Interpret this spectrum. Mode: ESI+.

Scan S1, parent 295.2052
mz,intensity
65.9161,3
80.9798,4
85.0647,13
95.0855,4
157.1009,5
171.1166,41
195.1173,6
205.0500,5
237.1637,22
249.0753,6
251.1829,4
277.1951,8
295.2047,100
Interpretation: Ion formula C21H27O+; adduct and structure open. Retention time: 3.2 min.
Fragment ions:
  295.2047 C21H27O+ precursor
  277.1951 C21H25+ (loss of H2O)
  237.1637 C18H21+ (loss of C3H6O)
  195.1173 C15H15+
  171.1166 C13H15+
  157.1009 C12H13+
  95.0855 C7H11+
  85.0647 C5H9O+

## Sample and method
Source: Rattus
Acquired on: Q Exactive
Preparation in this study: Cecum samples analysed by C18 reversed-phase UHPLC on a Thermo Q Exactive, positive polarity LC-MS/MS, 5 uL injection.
Material: cecum
Method: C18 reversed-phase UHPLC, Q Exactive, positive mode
Title: SEED - Rat Cecum
Tags: SEED, CMI, rat, cecum
Accession: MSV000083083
